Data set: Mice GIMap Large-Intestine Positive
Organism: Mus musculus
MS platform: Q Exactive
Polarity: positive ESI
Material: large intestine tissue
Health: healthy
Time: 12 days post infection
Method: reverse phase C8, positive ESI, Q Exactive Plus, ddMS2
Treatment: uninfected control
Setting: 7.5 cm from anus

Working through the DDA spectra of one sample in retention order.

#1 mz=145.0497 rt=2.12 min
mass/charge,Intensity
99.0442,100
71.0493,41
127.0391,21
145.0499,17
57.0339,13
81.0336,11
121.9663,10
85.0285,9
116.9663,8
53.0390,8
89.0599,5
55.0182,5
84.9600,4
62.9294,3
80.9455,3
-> Ion formula C6H9O4+; adduct and structure open. Confidence 1.00.
Fragment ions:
- 53.0390 = C4H5+
- 55.0182 = C3H3O+
- 57.0339 = C3H5O+
- 71.0493 = C4H7O+
- 81.0336 = C5H5O+
- 85.0285 = C4H5O2+
- 89.0599 = C4H9O2+
- 99.0442 = C5H7O2+
- 127.0391 = C6H7O3+
- 145.0499 = precursor

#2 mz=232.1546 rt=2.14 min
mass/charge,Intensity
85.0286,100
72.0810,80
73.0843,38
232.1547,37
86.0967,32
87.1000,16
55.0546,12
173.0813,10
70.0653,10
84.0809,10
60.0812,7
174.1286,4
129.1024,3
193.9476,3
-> Lipid: CAR 4:0 (C11H21NO4, [M+H]+). The spectrum gives chain length, not branching or attachment site.
Fragment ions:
- 55.0546 = C4H7+
- 60.0812 = C3H10N+
- 70.0653 = C4H8N+
- 72.0810 = C4H10N+
- 84.0809 = C5H10N+
- 85.0286 = C4H5O2+
- 86.0967 = C5H12N+
- 173.0813 = C8H13O4+
- 232.1547 = precursor

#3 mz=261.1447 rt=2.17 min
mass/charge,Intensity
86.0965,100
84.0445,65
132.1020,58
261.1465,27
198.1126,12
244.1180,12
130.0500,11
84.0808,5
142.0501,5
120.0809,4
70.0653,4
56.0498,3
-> Neutral formula C11H20N2O5 ([M+H]+); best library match gamma-Glutamylleucine, SMILES NC(CCC(O)=NC(CC(C)C)C(=O)O)C(=O)O. Isomers are not excluded. (Carboxylic acids and derivatives).
Fragment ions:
- 56.0498 = C3H6N+
- 84.0445 = C4H6NO+
- 86.0965 = C5H12N+
- 130.0500 = C5H8NO3+
- 132.1020 = C6H14NO2+
- 142.0501 = C6H8NO3+
- 198.1126 = C10H16NO3+
- 244.1180 = C11H18NO5+
- 261.1465 = precursor

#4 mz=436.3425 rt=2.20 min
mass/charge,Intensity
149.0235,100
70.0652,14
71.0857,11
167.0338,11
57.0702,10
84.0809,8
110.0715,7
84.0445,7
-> Ion C26H46NO4+, likely [M+NH4]+ of C26H42O4; structure open. Likely class: Benzene and substituted derivatives. Confidence 0.99.
Fragment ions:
- 57.0702 = C4H9+
- 71.0857 = C5H11+
- 149.0235 = C8H5O3+
- 167.0338 = C8H7O4+

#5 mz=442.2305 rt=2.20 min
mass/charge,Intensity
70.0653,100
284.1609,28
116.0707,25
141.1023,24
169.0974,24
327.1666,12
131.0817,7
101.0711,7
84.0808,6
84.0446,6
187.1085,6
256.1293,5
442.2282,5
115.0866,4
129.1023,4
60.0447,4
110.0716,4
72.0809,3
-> Ion C19H32N5O7+, likely [M+H]+ of C19H31N5O7; structure open. Likely class: Polypeptides. Confidence 0.99.
Possible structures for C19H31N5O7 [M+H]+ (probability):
- CC(NC(=O)C1CCCN1C(=O)C(C)NC(=O)C(N)CO)C(=O)N1CCCC1C(=O)O (in silico) 0.18
- something else 0.82
Fragment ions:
- 70.0653 = C4H8N+
- 84.0446 = C4H6NO+
- 84.0808 = C5H10N+
- 101.0711 = C4H9N2O+
- 115.0866 = C5H11N2O+
- 116.0707 = C5H10NO2+
- 131.0817 = C5H11N2O2+
- 141.1023 = C7H13N2O+
- 169.0974 = C8H13N2O2+
- 187.1085 = C8H15N2O3+
- 256.1293 = C11H18N3O4+
- 284.1609 = C13H22N3O4+
- 327.1666 = C14H23N4O5+
- 442.2282 = precursor

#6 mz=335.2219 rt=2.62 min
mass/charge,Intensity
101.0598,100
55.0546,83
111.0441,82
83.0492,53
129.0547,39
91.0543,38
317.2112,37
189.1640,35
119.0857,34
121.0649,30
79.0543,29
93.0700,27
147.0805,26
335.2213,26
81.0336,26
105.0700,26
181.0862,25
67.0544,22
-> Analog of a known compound (CCC=CCC(O)C=CC1C(O)CC2OC(=CCCCC(=O)O)CC21); mass difference -15.9949, -O. 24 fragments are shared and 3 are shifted. Likely C20H30O4, observed as [M+H]+. The scaffold is a hypothesis.
Fragment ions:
- 55.0546 = C4H7+
- 67.0544 = C5H7+
- 79.0543 = C6H7+
- 83.0492 = C5H7O+
- 91.0543 = C7H7+
- 93.0700 = C7H9+
- 101.0598 = C5H9O2+
- 105.0700 = C8H9+
- 111.0441 = C6H7O2+
- 119.0857 = C9H11+
- 121.0649 = C8H9O+
- 129.0547 = C6H9O3+
- 147.0805 = C10H11O+
- 181.0862 = C10H13O3+
- 317.2112 = C20H29O3+
- 335.2213 = precursor

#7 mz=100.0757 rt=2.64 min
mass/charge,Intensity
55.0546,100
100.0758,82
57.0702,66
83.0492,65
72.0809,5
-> Ion formula C5H10NO+; adduct and structure open. Confidence 1.00.
Fragment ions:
- 55.0546 = C4H7+
- 57.0702 = C4H9+
- 72.0809 = C4H10N+
- 83.0492 = C5H7O+
- 100.0758 = precursor

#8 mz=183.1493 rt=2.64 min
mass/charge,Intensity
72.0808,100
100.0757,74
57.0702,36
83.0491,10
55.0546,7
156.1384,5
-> Ion formula C10H19N2O+; adduct and structure open. Confidence 1.00.
Fragment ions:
- 55.0546 = C4H7+
- 57.0702 = C4H9+
- 72.0808 = C4H10N+
- 83.0491 = C5H7O+
- 100.0757 = C5H10NO+
- 156.1384 = C9H18NO+

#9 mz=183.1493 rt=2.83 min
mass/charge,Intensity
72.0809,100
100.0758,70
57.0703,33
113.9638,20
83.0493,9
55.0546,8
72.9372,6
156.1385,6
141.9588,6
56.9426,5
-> Ion formula C10H19N2O+; adduct and structure open. Confidence 1.00.
Fragment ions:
- 55.0546 = C4H7+
- 57.0703 = C4H9+
- 72.0809 = C4H10N+
- 83.0493 = C5H7O+
- 100.0758 = C5H10NO+
- 156.1385 = C9H18NO+

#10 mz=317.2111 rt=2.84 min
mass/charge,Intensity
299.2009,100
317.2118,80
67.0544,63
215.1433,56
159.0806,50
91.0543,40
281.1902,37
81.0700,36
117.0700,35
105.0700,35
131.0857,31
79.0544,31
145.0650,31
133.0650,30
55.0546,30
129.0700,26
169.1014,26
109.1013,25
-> Ion formula C20H29O3+; adduct and structure open. Confidence 1.00.
Fragment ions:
- 55.0546 = C4H7+
- 67.0544 = C5H7+
- 79.0544 = C6H7+
- 81.0700 = C6H9+
- 91.0543 = C7H7+
- 105.0700 = C8H9+
- 109.1013 = C8H13+
- 117.0700 = C9H9+
- 129.0700 = C10H9+
- 131.0857 = C10H11+
- 133.0650 = C9H9O+
- 145.0650 = C10H9O+
- 159.0806 = C11H11O+
- 169.1014 = C13H13+
- 215.1433 = C15H19O+
- 281.1902 = C20H25O+
- 299.2009 = C20H27O2+
- 317.2118 = precursor

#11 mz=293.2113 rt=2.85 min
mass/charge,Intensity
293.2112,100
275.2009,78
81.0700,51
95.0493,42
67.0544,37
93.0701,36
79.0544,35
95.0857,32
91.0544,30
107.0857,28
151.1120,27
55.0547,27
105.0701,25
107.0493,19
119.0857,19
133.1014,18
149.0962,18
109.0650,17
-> Ion formula C18H29O3+; adduct and structure open. Likely class: Fatty Acyls. Confidence 1.00.
Fragment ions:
- 55.0547 = C4H7+
- 67.0544 = C5H7+
- 79.0544 = C6H7+
- 81.0700 = C6H9+
- 91.0544 = C7H7+
- 93.0701 = C7H9+
- 95.0493 = C6H7O+
- 95.0857 = C7H11+
- 105.0701 = C8H9+
- 107.0493 = C7H7O+
- 107.0857 = C8H11+
- 109.0650 = C7H9O+
- 119.0857 = C9H11+
- 133.1014 = C10H13+
- 149.0962 = C10H13O+
- 151.1120 = C10H15O+
- 275.2009 = C18H27O2+
- 293.2112 = precursor

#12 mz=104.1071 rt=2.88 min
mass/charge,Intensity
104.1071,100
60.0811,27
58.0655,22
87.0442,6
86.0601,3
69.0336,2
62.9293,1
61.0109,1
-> Ion formula C5H14NO+; adduct and structure open. Likely class: Organonitrogen compounds. Possibly formed in the source. Confidence 1.00.
Fragment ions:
- 58.0655 = C3H8N+
- 60.0811 = C3H10N+
- 104.1071 = precursor

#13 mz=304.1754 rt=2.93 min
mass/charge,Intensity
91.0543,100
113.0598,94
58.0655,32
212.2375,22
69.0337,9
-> Tentative composition C14H26NO6+. Confidence 0.65.
Fragment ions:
- 69.0337 = C4H5O+
- 91.0543 = C7H7+
- 113.0598 = C6H9O2+

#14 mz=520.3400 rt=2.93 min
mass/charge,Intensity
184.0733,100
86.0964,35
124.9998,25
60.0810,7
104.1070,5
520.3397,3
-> [M+H]+ of LPC 18:2, C26H50NO7P (rule-based lipid annotation).
Fragment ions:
- 60.0810 = C3H10N+
- 86.0964 = C5H12N+
- 104.1070 = C5H14NO+
- 124.9998 = C2H6O4P+
- 184.0733 = C5H15NO4P+
- 520.3397 = precursor

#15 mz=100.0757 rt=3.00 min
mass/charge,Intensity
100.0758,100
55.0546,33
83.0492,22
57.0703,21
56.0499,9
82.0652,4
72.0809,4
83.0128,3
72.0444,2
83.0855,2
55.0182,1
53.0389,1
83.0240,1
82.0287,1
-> Ion formula C5H10NO+; adduct and structure open. Confidence 1.00.
Fragment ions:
- 55.0182 = C3H3O+
- 55.0546 = C4H7+
- 56.0499 = C3H6N+
- 57.0703 = C4H9+
- 72.0444 = C3H6NO+
- 72.0809 = C4H10N+
- 82.0652 = C5H8N+
- 83.0492 = C5H7O+
- 100.0758 = precursor

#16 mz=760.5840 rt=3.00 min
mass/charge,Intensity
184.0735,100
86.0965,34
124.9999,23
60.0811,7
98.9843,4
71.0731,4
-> Lipid: PC 34:1 (C42H82NO8P, [M+H]+). Only the total of carbons and double bonds is known.
Fragment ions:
- 60.0811 = C3H10N+
- 86.0965 = C5H12N+
- 98.9843 = H4O4P+
- 124.9999 = C2H6O4P+
- 184.0735 = C5H15NO4P+

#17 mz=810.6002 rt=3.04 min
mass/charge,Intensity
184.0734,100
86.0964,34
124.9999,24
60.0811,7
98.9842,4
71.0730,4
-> PC 38:4, C46H84NO8P, [M+H]+; phosphatidylcholine by its class-specific fragments. Only the total of carbons and double bonds is known.
Fragment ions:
- 60.0811 = C3H10N+
- 86.0964 = C5H12N+
- 98.9842 = H4O4P+
- 124.9999 = C2H6O4P+
- 184.0734 = C5H15NO4P+

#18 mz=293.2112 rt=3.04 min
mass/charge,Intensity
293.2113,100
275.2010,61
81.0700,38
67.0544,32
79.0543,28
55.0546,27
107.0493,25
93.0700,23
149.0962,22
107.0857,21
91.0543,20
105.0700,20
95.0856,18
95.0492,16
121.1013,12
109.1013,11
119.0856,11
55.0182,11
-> Ion formula C18H29O3+; adduct and structure open. Likely class: Fatty Acyls. Confidence 1.00.
Fragment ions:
- 55.0182 = C3H3O+
- 55.0546 = C4H7+
- 67.0544 = C5H7+
- 79.0543 = C6H7+
- 81.0700 = C6H9+
- 91.0543 = C7H7+
- 93.0700 = C7H9+
- 95.0492 = C6H7O+
- 95.0856 = C7H11+
- 105.0700 = C8H9+
- 107.0493 = C7H7O+
- 107.0857 = C8H11+
- 109.1013 = C8H13+
- 119.0856 = C9H11+
- 121.1013 = C9H13+
- 149.0962 = C10H13O+
- 275.2010 = C18H27O2+
- 293.2113 = precursor

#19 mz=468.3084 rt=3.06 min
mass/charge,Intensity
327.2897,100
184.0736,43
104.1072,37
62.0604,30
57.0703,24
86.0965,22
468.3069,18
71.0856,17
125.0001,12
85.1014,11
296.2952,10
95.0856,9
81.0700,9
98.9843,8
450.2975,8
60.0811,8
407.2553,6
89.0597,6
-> Ion formula C22H47NO7P+; adduct and structure open. Likely class: Glycerophospholipids. Confidence 1.00.
Fragment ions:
- 57.0703 = C4H9+
- 60.0811 = C3H10N+
- 62.0604 = C2H8NO+
- 71.0856 = C5H11+
- 81.0700 = C6H9+
- 85.1014 = C6H13+
- 86.0965 = C5H12N+
- 89.0597 = C4H9O2+
- 95.0856 = C7H11+
- 98.9843 = H4O4P+
- 104.1072 = C5H14NO+
- 125.0001 = C2H6O4P+
- 184.0736 = C5H15NO4P+
- 296.2952 = C19H38NO+
- 327.2897 = C20H39O3+
- 407.2553 = C20H40O6P+
- 450.2975 = C22H45NO6P+
- 468.3069 = precursor

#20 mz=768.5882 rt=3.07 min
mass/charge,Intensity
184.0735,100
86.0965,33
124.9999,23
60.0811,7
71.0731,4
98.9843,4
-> Level 3: PC O-36:4 | C44H82NO7P | [M+H]+.
Fragment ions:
- 60.0811 = C3H10N+
- 86.0965 = C5H12N+
- 98.9843 = H4O4P+
- 124.9999 = C2H6O4P+
- 184.0735 = C5H15NO4P+

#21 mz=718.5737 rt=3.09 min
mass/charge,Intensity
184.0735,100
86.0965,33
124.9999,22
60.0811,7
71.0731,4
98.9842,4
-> Level 3: PC O-32:1 | C40H80NO7P | [M+H]+. Sum composition; the individual chains are not resolved.
Fragment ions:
- 60.0811 = C3H10N+
- 86.0965 = C5H12N+
- 124.9999 = C2H6O4P+
- 184.0735 = C5H15NO4P+

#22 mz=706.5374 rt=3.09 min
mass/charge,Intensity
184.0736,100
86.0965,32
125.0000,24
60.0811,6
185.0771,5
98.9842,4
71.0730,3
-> Fragments are those of a phosphatidylcholine. Mass fits PC 30:0, C38H76NO8P, as [M+H]+. Only the total of carbons and double bonds is known.
Fragment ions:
- 60.0811 = C3H10N+
- 86.0965 = C5H12N+
- 125.0000 = C2H6O4P+
- 184.0736 = C5H15NO4P+

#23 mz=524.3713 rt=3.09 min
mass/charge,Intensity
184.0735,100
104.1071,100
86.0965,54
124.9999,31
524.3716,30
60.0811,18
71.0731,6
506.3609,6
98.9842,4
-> LPC 18:0, C26H54NO7P, [M+H]+; lysophosphatidylcholine by its class-specific fragments.
Fragment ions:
- 60.0811 = C3H10N+
- 86.0965 = C5H12N+
- 104.1071 = C5H14NO+
- 124.9999 = C2H6O4P+
- 184.0735 = C5H15NO4P+
- 506.3609 = C26H53NO6P+
- 524.3716 = precursor

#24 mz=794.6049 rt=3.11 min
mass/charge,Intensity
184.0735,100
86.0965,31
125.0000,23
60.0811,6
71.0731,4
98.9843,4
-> ether phosphatidylcholine; PC O-38:5; C46H84NO7P; [M+H]+. Only the total of carbons and double bonds is known.
Fragment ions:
- 60.0811 = C3H10N+
- 86.0965 = C5H12N+
- 125.0000 = C2H6O4P+
- 184.0735 = C5H15NO4P+

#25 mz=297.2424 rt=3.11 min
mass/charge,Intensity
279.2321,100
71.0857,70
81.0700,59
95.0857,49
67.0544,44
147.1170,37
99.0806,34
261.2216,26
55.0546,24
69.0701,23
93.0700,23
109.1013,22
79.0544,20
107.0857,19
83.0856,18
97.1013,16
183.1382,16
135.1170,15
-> Ion formula C18H33O3+; adduct and structure open. Confidence 1.00.
Fragment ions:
- 55.0546 = C4H7+
- 67.0544 = C5H7+
- 69.0701 = C5H9+
- 71.0857 = C5H11+
- 79.0544 = C6H7+
- 81.0700 = C6H9+
- 83.0856 = C6H11+
- 93.0700 = C7H9+
- 95.0857 = C7H11+
- 97.1013 = C7H13+
- 99.0806 = C6H11O+
- 107.0857 = C8H11+
- 109.1013 = C8H13+
- 135.1170 = C10H15+
- 147.1170 = C11H15+
- 183.1382 = C11H19O2+
- 261.2216 = C18H29O+
- 279.2321 = C18H31O2+

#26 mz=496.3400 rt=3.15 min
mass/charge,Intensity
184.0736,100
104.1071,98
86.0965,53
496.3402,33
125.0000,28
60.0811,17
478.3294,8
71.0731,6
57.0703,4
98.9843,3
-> Level 3: LPC 16:0 | C24H50NO7P | [M+H]+. The spectrum gives chain length, not branching or attachment site.
Fragment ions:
- 60.0811 = C3H10N+
- 86.0965 = C5H12N+
- 104.1071 = C5H14NO+
- 125.0000 = C2H6O4P+
- 184.0736 = C5H15NO4P+
- 478.3294 = C24H49NO6P+
- 496.3402 = precursor

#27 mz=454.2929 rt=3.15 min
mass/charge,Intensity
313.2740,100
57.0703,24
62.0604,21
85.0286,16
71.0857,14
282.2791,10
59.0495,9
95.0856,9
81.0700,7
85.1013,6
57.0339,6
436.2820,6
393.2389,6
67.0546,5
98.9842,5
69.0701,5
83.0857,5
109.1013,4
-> [M+H]+ of LPE 16:0, C21H44NO7P (rule-based lipid annotation).
Fragment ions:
- 57.0339 = C3H5O+
- 57.0703 = C4H9+
- 59.0495 = C3H7O+
- 62.0604 = C2H8NO+
- 67.0546 = C5H7+
- 69.0701 = C5H9+
- 71.0857 = C5H11+
- 81.0700 = C6H9+
- 83.0857 = C6H11+
- 85.0286 = C4H5O2+
- 85.1013 = C6H13+
- 95.0856 = C7H11+
- 98.9842 = H4O4P+
- 109.1013 = C8H13+
- 282.2791 = C18H36NO+
- 313.2740 = C19H37O3+
- 436.2820 = C21H43NO6P+

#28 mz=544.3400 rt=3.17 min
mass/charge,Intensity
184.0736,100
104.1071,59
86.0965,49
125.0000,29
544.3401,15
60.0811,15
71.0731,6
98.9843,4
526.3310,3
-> Fragments are those of a lysophosphatidylcholine. Mass fits LPC 20:4, C28H50NO7P, as [M+H]+. Double-bond position and branching are not determined.
Fragment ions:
- 60.0811 = C3H10N+
- 86.0965 = C5H12N+
- 104.1071 = C5H14NO+
- 125.0000 = C2H6O4P+
- 184.0736 = C5H15NO4P+
- 544.3401 = precursor

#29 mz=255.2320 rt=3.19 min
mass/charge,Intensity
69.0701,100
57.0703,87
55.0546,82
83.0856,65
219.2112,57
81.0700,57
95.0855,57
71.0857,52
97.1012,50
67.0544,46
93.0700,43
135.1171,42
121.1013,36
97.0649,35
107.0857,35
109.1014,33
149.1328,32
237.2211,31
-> Ion formula C16H31O2+; adduct and structure open. Likely class: Fatty Acyls. Confidence 1.00.
Fragment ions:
- 55.0546 = C4H7+
- 57.0703 = C4H9+
- 67.0544 = C5H7+
- 69.0701 = C5H9+
- 71.0857 = C5H11+
- 81.0700 = C6H9+
- 83.0856 = C6H11+
- 93.0700 = C7H9+
- 95.0855 = C7H11+
- 97.0649 = C6H9O+
- 97.1012 = C7H13+
- 107.0857 = C8H11+
- 109.1014 = C8H13+
- 121.1013 = C9H13+
- 135.1171 = C10H15+
- 219.2112 = C16H27+
- 237.2211 = C16H29O+
